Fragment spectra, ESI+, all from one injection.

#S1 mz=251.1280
107.0857(550) <C8H11+>
119.0856(500) <C9H11+>
121.1014(498) <C9H13+>
145.1013(674) <C11H13+>
159.1171(640) <C12H15+ (loss of C2H4O4)>
163.0755(417) <C10H11O2+ (loss of C4H8O2)>
173.0963(440) <C12H13O+ (loss of C2H6O3)>
177.0914(508) <C11H13O2+ (loss of C3H6O2)>
187.1120(519) <C13H15O+ (loss of CH2O2 + H2O)>
191.1067(677) <C12H15O2+ (loss of C2H4O2)>
205.1226(1000) <C13H17O2+ (loss of CH2O2)>
233.1168(874) <C14H17O3+ (loss of H2O)>
233.1532(676)
251.1296(895) <C14H19O4+ (precursor)>
-> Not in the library, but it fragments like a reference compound (CC(C(=O)O)=C1CCC2(C)CCC(=O)C(C)C2C1=O) offset by -14.0157 = -CH2. That gives C14H18O4 ([M+H]+). The formula is firmer than the structure. Elutes at 0.1 min.

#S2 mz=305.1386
129.0184(1000) <C5H5O4+>
145.1013(230) <C11H13+>
157.1015(236) <C12H13+>
159.1172(206) <C12H15+>
171.1171(239) <C13H15+>
185.0810(308) <C9H13O4+>
185.1326(243) <C14H17+>
199.1119(205) <C14H15O+>
213.1277(206) <C15H17O+ (loss of C2H4O4)>
259.1335(291) <C16H19O3+ (loss of CH2O2)>
259.1696(250)
287.1285(302) <C17H19O4+ (loss of H2O)>
287.1648(356)
305.1406(451) <C17H21O5+ (precursor)>
-> Ion formula C17H21O5+; adduct and structure open. (p = 0.99). Elutes at 0.1 min.

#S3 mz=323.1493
119.0856(533) <C9H11+>
159.1172(646) <C12H15+>
175.1120(529) <C12H15O+>
189.0913(542) <C12H13O2+>
217.1223(770) <C14H17O2+>
231.1376(572) <C15H19O2+ (loss of C2H4O4)>
245.1538(650) <C16H21O2+ (loss of CH2O4)>
259.1331(731) <C16H19O3+ (loss of CH2O2 + H2O)>
273.1488(778)
287.1284(533) <C17H19O4+ (loss of 2 H2O)>
287.1642(652)
305.1390(999) <C17H21O5+ (loss of H2O)>
305.1753(679)
323.1503(1000) <C17H23O6+ (precursor)>
-> Ion formula C17H23O6+; adduct and structure open. (p = 0.99). Elutes at 0.2 min.

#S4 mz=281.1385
119.0856(475) <C9H11+>
133.1012(489) <C10H13+>
145.1013(420) <C11H13+>
147.1171(525) <C11H15+>
161.0963(492) <C11H13O+>
175.1119(669) <C12H15O+>
189.1275(451) <C13H17O+ (loss of C2H4O4)>
203.1067(552) <C13H15O2+ (loss of C2H6O3)>
217.1227(696) <C14H17O2+ (loss of CH2O2 + H2O)>
221.1165(451) <C13H17O3+ (loss of C2H4O2)>
235.1324(664) <C14H19O3+ (loss of CH2O2)>
245.1171(474) <C15H17O3+ (loss of 2 H2O)>
263.1286(1000) <C15H19O4+ (loss of H2O)>
281.1415(937) <C15H21O5+ (precursor)>
-> Level 3: related to the [M+H]+ ion of Burrodin, C=C1C(=O)OC2CC(C)C3C(O)CC(=O)C3(C)CC12, with +O (+15.9949 Da). Formula C15H20O5, [M+H]+. The formula is firmer than the structure. Elutes at 0.2 min.

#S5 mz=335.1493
157.1014(380) <C12H13+>
171.1169(387) <C13H15+>
173.0967(392) <C12H13O+>
187.1122(411) <C13H15O+>
215.1075(408) <C14H15O2+>
229.1226(389) <C15H17O2+>
243.1382(533) <C16H19O2+ (loss of C2H4O4)>
271.1334(531) <C17H19O3+ (loss of CH2O2 + H2O)>
289.1443(595) <C17H21O4+ (loss of CH2O2)>
299.1642(354)
316.9100(457)
317.1391(751) <C18H21O5+ (loss of H2O)>
317.1758(531)
335.1500(1000) <C18H23O6+ (precursor)>
-> Ion C18H23O6+, likely [M+H]+ of C18H22O6; structure open. (p = 0.74). Elutes at 0.1 min.

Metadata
Source given for the study: environmental samples
Mass spectrometer: Q Exactive
Study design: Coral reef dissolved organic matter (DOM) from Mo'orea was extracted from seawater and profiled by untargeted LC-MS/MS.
Setting: coral reef, Mo'orea
Method: Q Exactive LC-MS/MS, PPL extract
Material: seawater DOM (PPL extract)
Study: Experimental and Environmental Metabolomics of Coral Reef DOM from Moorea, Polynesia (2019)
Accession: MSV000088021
